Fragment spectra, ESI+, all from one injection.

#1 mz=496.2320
m/z 478.2227/999[C28H32NO6+ loss of H2O]  196.0965/759[C10H14NO3+]  460.2110/644[C28H30NO5+ loss of 2 H2O]  227.1060/494[C15H15O2+]  283.1324/493[C18H19O3+]  496.2332/449[C28H34NO7+ (precursor)]  245.1171/411[C15H17O3+]  150.0910/355[C9H12NO+]  301.1438/267[C18H21O4+]  255.1381/225[C17H19O2+]  159.1170/199[C12H15+]  265.1223/185[C18H17O2+]  199.1113/159[C14H15O+]  432.2163/143[C27H30NO4+ loss of CH2O2 + H2O].
Identity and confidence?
Ion formula C28H34NO7+; adduct and structure open. (p = 0.92). It comes off at 5.4 min.

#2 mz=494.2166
m/z 245.1172/999[C15H17O3+]  227.1064/618[C15H15O2+]  494.2165/482[C28H32NO7+ (precursor)]  476.2068/366[C28H30NO6+ loss of H2O]  250.1071/361[C13H16NO4+]  199.1118/252[C14H15O+]  458.1964/124[C28H28NO5+ loss of 2 H2O]  201.1273/118[C14H17O+]  232.0968/90[C13H14NO3+]  171.1166/71[C13H15+]  210.1033/54  137.0583/53  159.1152/53  354.1359/42.
Identity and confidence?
Tentative composition C28H32NO7+. (p = 0.79). It comes off at 5.4 min.

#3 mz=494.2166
m/z 227.1065/999[C15H15O2+]  199.1117/885[C14H15O+]  245.1167/445[C15H17O3+]  250.1070/268[C13H16NO4+]  171.1161/137[C13H15+]  185.0952/130[C13H13O+]  201.1270/126[C14H17O+]  93.0697/97[C7H9+]  159.1167/83[C12H15+]  232.0971/78[C13H14NO3+]  210.1037/75  173.1320/65[C13H17+]  183.1170/65[C14H15+]  476.2055/61[C28H30NO6+ loss of H2O].
Which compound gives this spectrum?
Ion formula C28H32NO7+; adduct and structure open. (p = 0.91). It comes off at 5.5 min.

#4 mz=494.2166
m/z 245.1170/999[C15H17O3+]  227.1064/811[C15H15O2+]  476.2056/434[C28H30NO6+ loss of H2O]  199.1111/400[C14H15O+]  494.2161/349[C28H32NO7+ (precursor)]  250.1077/314[C13H16NO4+]  458.1945/130[C28H28NO5+ loss of 2 H2O]  201.1277/118[C14H17O+]  232.0967/107[C13H14NO3+]  354.1327/62[C20H20NO5+]  210.1043/58  217.1219/52[C14H17O2+]  159.1158/50[C12H15+]  137.0591/46[C8H9O2+].
Annotation?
Tentative composition C28H32NO7+. (p = 0.79). It comes off at 5.5 min.

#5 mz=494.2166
m/z 227.1069/999[C15H15O2+]  199.1115/962[C14H15O+]  245.1172/501[C15H17O3+]  250.1080/256[C13H16NO4+]  171.1172/176[C13H15+]  232.0968/154[C13H14NO3+]  93.0699/130[C7H9+]  201.1275/125[C14H17O+]  185.0962/93[C13H13O+]  159.1159/87[C12H15+]  137.0594/85[C8H9O2+]  210.1038/70  159.0803/60[C11H11O+]  209.0964/49[C15H13O+].
What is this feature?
Ion formula C28H32NO7+; adduct and structure open. (p = 0.91). It comes off at 5.5 min.

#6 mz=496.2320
m/z 478.2220/999[C28H32NO6+ loss of H2O]  196.0968/854[C10H14NO3+]  496.2321/549[C28H34NO7+ (precursor)]  460.2119/497[C28H30NO5+ loss of 2 H2O]  227.1062/426[C15H15O2+]  283.1332/424[C18H19O3+]  245.1171/416[C15H17O3+]  150.0913/352[C9H12NO+]  301.1435/249[C18H21O4+]  255.1377/223[C17H19O2+]  159.1162/204[C12H15+]  432.2151/173[C27H30NO4+ loss of CH2O2 + H2O]  265.1208/155[C18H17O2+]  434.2316/129[C27H32NO4+ loss of CH2O3].
Which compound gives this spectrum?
Ion formula C28H34NO7+; adduct and structure open. (p = 0.92). It comes off at 5.5 min.

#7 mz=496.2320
m/z 150.0912/999[C9H12NO+]  199.1121/780[C14H15O+]  171.1164/748[C13H15+]  227.1066/541[C15H15O2+]  185.0953/529[C13H13O+]  176.0709/357[C10H10NO2+]  157.1012/355[C12H13+]  237.1267/304[C17H17O+]  159.1170/300[C12H15+]  209.0960/228[C15H13O+]  119.0491/227[C8H7O+]  156.0929/207[C12H12+•]  121.0648/197[C8H9O+]  123.0433/195[C7H7O2+].
What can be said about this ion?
Ion formula C28H34NO7+; adduct and structure open. (p = 0.91). It comes off at 5.5 min.

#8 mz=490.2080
m/z 440.1729/999[C25H22N5O3+ loss of CH6O2]  213.1024/438[C13H13N2O+]  472.1985/124[C26H26N5O4+ loss of H2O]  490.2082/65[C26H28N5O5+ (precursor)]  228.0770/38.
What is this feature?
Ion C26H28N5O5+, likely [M+H]+ of C26H27N5O5; structure open. (p = 0.97). It comes off at 5.5 min.
Structure candidates for C26H27N5O5 [M+H]+, most likely first: COC1(C)N=C(O)C(CC2(O)c3ccccc3N3C(=O)C(C)(C)NC32)n2c1nc1ccccc1c2=O (in silico) 21%; not listed 79%

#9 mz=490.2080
m/z 440.1724/999[C25H22N5O3+ loss of CH6O2]  213.1025/418[C13H13N2O+]  472.1978/135[C26H26N5O4+ loss of H2O]  490.2089/65[C26H28N5O5+ (precursor)]  228.0761/40[C12H10N3O2+].
Identity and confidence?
Ion C26H28N5O5+, likely [M+H]+ of C26H27N5O5; structure open. Class: Diazanaphthalenes. (p = 0.97). It comes off at 5.5 min.
Structure candidates for C26H27N5O5 [M+H]+, most likely first: COC1(C)N=C(O)C(CC2(O)c3ccccc3N3C(=O)C(C)(C)NC32)n2c1nc1ccccc1c2=O (in silico) 21%; not listed 79%

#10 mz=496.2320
m/z 478.2217/999[C28H32NO6+ loss of H2O]  196.0965/515[C10H14NO3+]  460.2108/457[C28H30NO5+ loss of 2 H2O]  227.1062/410[C15H15O2+]  283.1328/336[C18H19O3+]  496.2305/238[C28H34NO7+ (precursor)]  150.0911/236[C9H12NO+]  245.1177/185[C15H17O3+]  255.1369/175[C17H19O2+]  301.1422/126[C18H21O4+]  199.1119/120[C14H15O+]  237.1260/110  159.1166/108[C12H15+]  432.2172/105[C27H30NO4+ loss of CH2O2 + H2O].
What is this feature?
Ion formula C28H34NO7+; adduct and structure open. (p = 0.92). It comes off at 5.5 min.

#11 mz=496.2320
m/z 227.1061/999[C15H15O2+]  150.0912/704[C9H12NO+]  199.1118/579[C14H15O+]  196.0967/470[C10H14NO3+]  245.1166/401[C15H17O3+]  283.1320/341[C18H19O3+]  255.1371/323[C17H19O2+]  237.1274/301[C17H17O+]  222.0752/181[C11H12NO4+]  217.1216/164[C14H17O2+]  159.1155/160  173.1313/117[C13H17+]  185.0953/104[C13H13O+]  460.2112/94[C28H30NO5+ loss of 2 H2O].
What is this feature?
Tentative composition C28H34NO7+. (p = 0.76). It comes off at 5.5 min.

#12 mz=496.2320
m/z 150.0910/999[C9H12NO+]  199.1121/907[C14H15O+]  171.1171/779[C13H15+]  227.1057/437[C15H15O2+]  157.1010/273[C12H13+]  156.0922/230[C12H12+•]  176.0701/225[C10H10NO2+]  91.0537/222[C7H7+]  237.1270/220[C17H17O+]  173.1318/196[C13H17+]  165.0544/182[C9H9O3+]  184.0876/177[C13H12O+•]  185.0952/166[C13H13O+]  121.0651/165[C8H9O+].
Annotation?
Ion formula C28H34NO7+; adduct and structure open. (p = 0.91). It comes off at 5.5 min.

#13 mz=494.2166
m/z 245.1171/999[C15H17O3+]  227.1060/756[C15H15O2+]  476.2056/539[C28H30NO6+ loss of H2O]  494.2175/498[C28H32NO7+ (precursor)]  250.1072/343[C13H16NO4+]  199.1118/332[C14H15O+]  232.0966/249[C13H14NO3+]  201.1281/185[C14H17O+]  414.1623/157  210.1032/140[C15H14O+•]  458.1958/120[C28H28NO5+ loss of 2 H2O]  185.0957/107[C13H13O+]  159.1156/88  217.1208/53.
Which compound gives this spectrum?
Tentative composition C28H32NO7+. (p = 0.79). It comes off at 5.5 min.

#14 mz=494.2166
m/z 227.1062/999[C15H15O2+]  199.1114/927[C14H15O+]  245.1169/350[C15H17O3+]  250.1069/225[C13H16NO4+]  171.1169/224[C13H15+]  232.0963/153[C13H14NO3+]  185.0954/127[C13H13O+]  93.0699/114[C7H9+]  157.1017/110[C12H13+]  198.1113/103[C10H16NO3+]  159.0803/101[C11H11O+]  183.1167/99[C14H15+]  121.0648/94[C8H9O+]  197.1063/93.
What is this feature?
Ion formula C28H32NO7+; adduct and structure open. (p = 0.91). It comes off at 5.5 min.

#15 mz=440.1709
m/z 213.1028/999[C13H13N2O+]  185.1068/196[C12H13N2+]  228.0761/173[C12H10N3O2+]  440.1697/21[C25H22N5O3+ (precursor)].
Which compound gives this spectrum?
Ion formula C25H22N5O3+; adduct and structure open. (p = 0.98). It comes off at 5.5 min.

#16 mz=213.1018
m/z 185.1073/999[C12H13N2+ loss of CO]  168.0807/442[C12H10N+ loss of CH3NO]  144.0803/418[C10H10N+ loss of C3H3NO]  42.0332/123[C2H4N+]  170.0845/115  213.1036/59[C13H13N2O+ (precursor)]  183.0921/55[C12H11N2+ loss of CH2O]  156.0686/54  143.0725/52  156.0824/40  118.0629/37  167.0678/36  132.0687/34  68.0483/30.
Best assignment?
Ion formula C13H13N2O+; adduct and structure open. (p = 0.99) May be an in-source fragment of scan 15. It comes off at 5.5 min.

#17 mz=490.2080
m/z 440.1721/999[C25H22N5O3+ loss of CH6O2]  213.1021/406[C13H13N2O+]  472.1974/135[C26H26N5O4+ loss of H2O]  490.2076/80[C26H28N5O5+ (precursor)]  228.0764/42[C12H10N3O2+].
What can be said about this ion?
Ion C26H28N5O5+, likely [M+H]+ of C26H27N5O5; structure open. (p = 0.97). It comes off at 5.5 min.
Structure candidates for C26H27N5O5 [M+H]+, most likely first: COC1(C)N=C(O)C(CC2(O)c3ccccc3N3C(=O)C(C)(C)NC32)n2c1nc1ccccc1c2=O (in silico) 21%; not listed 79%

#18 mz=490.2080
m/z 213.1030/999[C13H13N2O+]  440.1711/127[C25H22N5O3+ loss of CH6O2]  228.0761/100[C12H10N3O2+]  185.1072/56[C12H13N2+].
What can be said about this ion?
Ion C26H28N5O5+, likely [M+H]+ of C26H27N5O5; structure open. Class: Diazanaphthalenes. (p = 0.95). It comes off at 5.5 min.
Structure candidates for C26H27N5O5 [M+H]+, most likely first: COC1(C)N=C(O)C(CC2(O)c3ccccc3N3C(=O)C(C)(C)NC32)n2c1nc1ccccc1c2=O (in silico) 22%; not listed 78%

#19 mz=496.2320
m/z 478.2218/999[C28H32NO6+ loss of H2O]  196.0967/544[C10H14NO3+]  460.2103/429[C28H30NO5+ loss of 2 H2O]  283.1324/346[C18H19O3+]  150.0910/323[C9H12NO+]  496.2318/277[C28H34NO7+ (precursor)]  227.1064/266[C15H15O2+]  255.1372/240[C17H19O2+]  245.1173/150[C15H17O3+]  159.1172/136[C12H15+]  301.1431/113[C18H21O4+]  432.2174/111[C27H30NO4+ loss of CH2O2 + H2O]  199.1125/110[C14H15O+]  265.1222/107[C18H17O2+].
What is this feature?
Ion formula C28H34NO7+; adduct and structure open. (p = 0.92). It comes off at 5.5 min.

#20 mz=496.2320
m/z 227.1064/999[C15H15O2+]  150.0911/684[C9H12NO+]  196.0967/570[C10H14NO3+]  199.1121/456[C14H15O+]  255.1373/369[C17H19O2+]  283.1320/304[C18H19O3+]  245.1168/267[C15H17O3+]  237.1266/246[C17H17O+]  159.1167/224[C12H15+]  222.0766/165[C11H12NO4+]  171.1165/143[C13H15+]  460.2100/141[C28H30NO5+ loss of 2 H2O]  239.1428/135[C17H19O+]  217.1226/134[C14H17O2+].
Annotation?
Tentative composition C28H34NO7+. (p = 0.76). It comes off at 5.5 min.

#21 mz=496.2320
m/z 150.0912/999[C9H12NO+]  199.1120/720[C14H15O+]  171.1168/522[C13H15+]  227.1062/379[C15H15O2+]  157.1013/230[C12H13+]  165.0550/213[C9H9O3+]  159.1173/212[C12H15+]  176.0706/201[C10H10NO2+]  237.1262/194[C17H17O+]  123.0434/161[C7H7O2+]  156.0937/155[C12H12+•]  185.0957/153[C13H13O+]  129.0690/136[C10H9+]  107.0492/134[C7H7O+].
Which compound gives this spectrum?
Ion formula C28H34NO7+; adduct and structure open. (p = 0.91). It comes off at 5.5 min.

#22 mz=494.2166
m/z 227.1064/999[C15H15O2+]  199.1113/819[C14H15O+]  250.1074/404[C13H16NO4+]  245.1168/342[C15H17O3+]  232.0964/160[C13H14NO3+]  171.1166/150[C13H15+]  93.0698/107[C7H9+]  197.1063/96  210.1040/90  159.1165/88[C12H15+]  198.1112/80  217.1216/79[C14H17O2+]  109.0649/74[C7H9O+]  185.0973/70.
What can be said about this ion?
Ion formula C28H32NO7+; adduct and structure open. (p = 0.91). It comes off at 5.6 min.

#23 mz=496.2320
m/z 478.2213/999[C28H32NO6+ loss of H2O]  196.0970/701[C10H14NO3+]  460.2105/498[C28H30NO5+ loss of 2 H2O]  227.1058/451[C15H15O2+]  496.2312/406[C28H34NO7+ (precursor)]  283.1325/359[C18H19O3+]  150.0907/333[C9H12NO+]  245.1167/292[C15H17O3+]  255.1386/202[C17H19O2+]  265.1229/175[C18H17O2+]  159.1164/171[C12H15+]  434.2315/170[C27H32NO4+ loss of CH2O3]  301.1427/162[C18H21O4+]  237.1273/137[C17H17O+].
Which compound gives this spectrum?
Ion formula C28H34NO7+; adduct and structure open. (p = 0.92). It comes off at 5.6 min.

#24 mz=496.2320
m/z 150.0910/999[C9H12NO+]  199.1120/939[C14H15O+]  171.1170/599[C13H15+]  227.1061/428[C15H15O2+]  156.0935/277[C12H12+•]  237.1263/267[C17H17O+]  176.0709/256[C10H10NO2+]  181.1011/210[C14H13+]  165.0549/202[C9H9O3+]  123.0435/198[C7H7O2+]  143.0861/196[C11H11+]  184.0870/170  159.1166/167[C12H15+]  185.0965/163[C13H13O+].
Best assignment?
Ion formula C28H34NO7+; adduct and structure open. (p = 0.91). It comes off at 5.6 min.

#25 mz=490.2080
m/z 440.1717/999[C25H22N5O3+ loss of CH6O2]  213.1023/397[C13H13N2O+]  472.1967/138[C26H26N5O4+ loss of H2O]  490.2065/90[C26H28N5O5+ (precursor)]  228.0767/34.
What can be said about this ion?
Ion C26H28N5O5+, likely [M+H]+ of C26H27N5O5; structure open. (p = 0.97). It comes off at 5.6 min.
Structure candidates for C26H27N5O5 [M+H]+, most likely first: COC1(C)N=C(O)C(CC2(O)c3ccccc3N3C(=O)C(C)(C)NC32)n2c1nc1ccccc1c2=O (in silico) 21%; not listed 79%

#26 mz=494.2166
m/z 245.1170/999[C15H17O3+]  227.1064/539[C15H15O2+]  494.2166/376[C28H32NO7+ (precursor)]  250.1072/374[C13H16NO4+]  476.2058/340[C28H30NO6+ loss of H2O]  199.1117/299[C14H15O+]  201.1273/157[C14H17O+]  232.0965/99[C13H14NO3+]  458.1951/83[C28H28NO5+ loss of 2 H2O]  137.0596/61[C8H9O2+]  210.1039/53  354.1327/50[C20H20NO5+]  159.1176/48[C12H15+]  414.1619/42.
What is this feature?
Tentative composition C28H32NO7+. (p = 0.79). It comes off at 5.6 min.

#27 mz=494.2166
m/z 199.1122/999[C14H15O+]  227.1065/921[C15H15O2+]  250.1074/365[C13H16NO4+]  245.1169/346[C15H17O3+]  171.1162/126[C13H15+]  93.0698/105[C7H9+]  201.1274/102[C14H17O+]  159.0800/102[C11H11O+]  232.0972/100[C13H14NO3+]  217.1233/89  157.1006/85[C12H13+]  210.1031/73  159.1166/73[C12H15+]  137.0596/69[C8H9O2+].
Best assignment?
Ion formula C28H32NO7+; adduct and structure open. (p = 0.91). It comes off at 5.6 min.

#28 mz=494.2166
m/z 199.1119/999[C14H15O+]  227.1061/967[C15H15O2+]  250.1060/478[C13H16NO4+]  245.1168/413[C15H17O3+]  93.0694/203[C7H9+]  201.1266/159[C14H17O+]  171.1167/135[C13H15+]  185.0951/115[C13H13O+]  137.0596/108[C8H9O2+]  209.0961/97[C15H13O+]  217.1202/86  476.2074/71[C28H30NO6+ loss of H2O]  173.1349/65  210.1027/62.
Identity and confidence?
Ion formula C28H32NO7+; adduct and structure open. (p = 0.91). It comes off at 5.6 min.

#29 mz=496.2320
m/z 478.2216/999[C28H32NO6+ loss of H2O]  196.0963/748[C10H14NO3+]  227.1064/598[C15H15O2+]  460.2121/571[C28H30NO5+ loss of 2 H2O]  496.2323/532[C28H34NO7+ (precursor)]  283.1332/380[C18H19O3+]  150.0906/371[C9H12NO+]  159.1171/226[C12H15+]  245.1177/223[C15H17O3+]  255.1376/214[C17H19O2+]  201.1276/184[C14H17O+]  199.1109/183[C14H15O+]  432.2153/183[C27H30NO4+ loss of CH2O2 + H2O]  434.2329/173[C27H32NO4+ loss of CH2O3].
Which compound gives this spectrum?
Ion formula C28H34NO7+; adduct and structure open. (p = 0.92). It comes off at 5.6 min.

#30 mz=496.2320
m/z 150.0911/999[C9H12NO+]  199.1115/660[C14H15O+]  171.1166/549[C13H15+]  227.1060/430[C15H15O2+]  165.0545/380[C9H9O3+]  143.0860/302[C11H11+]  176.0702/282[C10H10NO2+]  107.0491/261[C7H7O+]  157.1008/258[C12H13+]  123.0434/234[C7H7O2+]  156.0922/226[C12H12+•]  119.0852/217[C9H11+]  131.0860/206[C10H11+]  184.0867/200.
Best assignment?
Ion formula C28H34NO7+; adduct and structure open. (p = 0.91). It comes off at 5.6 min.

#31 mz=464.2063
m/z 245.1172/999[C15H17O3+]  227.1065/718[C15H15O2+]  199.1119/396[C14H15O+]  220.0965/239[C12H14NO3+]  446.1953/173[C27H28NO5+ loss of H2O]  201.1268/100[C14H17O+]  464.2061/93[C27H30NO6+ (precursor)]  137.0601/48[C8H9O2+]  217.1228/46[C14H17O2+]  185.0956/43[C13H13O+]  93.0698/42[C7H9+]  159.1157/37  159.0804/34  428.1856/34.
What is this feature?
Ion formula C27H30NO6+; adduct and structure open. (p = 0.99). It comes off at 5.6 min.

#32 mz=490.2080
m/z 440.1715/999[C25H22N5O3+ loss of CH6O2]  213.1024/439[C13H13N2O+]  472.1982/154[C26H26N5O4+ loss of H2O]  490.2072/82[C26H28N5O5+ (precursor)]  228.0764/47[C12H10N3O2+].
What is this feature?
Ion C26H28N5O5+, likely [M+H]+ of C26H27N5O5; structure open. (p = 0.97). It comes off at 5.6 min.
Structure candidates for C26H27N5O5 [M+H]+, most likely first: COC1(C)N=C(O)C(CC2(O)c3ccccc3N3C(=O)C(C)(C)NC32)n2c1nc1ccccc1c2=O (in silico) 21%; not listed 79%

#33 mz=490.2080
m/z 213.1025/999[C13H13N2O+]  440.1710/115[C25H22N5O3+ loss of CH6O2]  228.0763/105[C12H10N3O2+]  185.1059/60.
What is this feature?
Ion formula C26H28N5O5+; adduct and structure open. (p = 0.94). It comes off at 5.6 min.

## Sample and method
Species: Penicillium atrosanguineum
Instrument: 6545 Q-TOF LC/MS
Preparation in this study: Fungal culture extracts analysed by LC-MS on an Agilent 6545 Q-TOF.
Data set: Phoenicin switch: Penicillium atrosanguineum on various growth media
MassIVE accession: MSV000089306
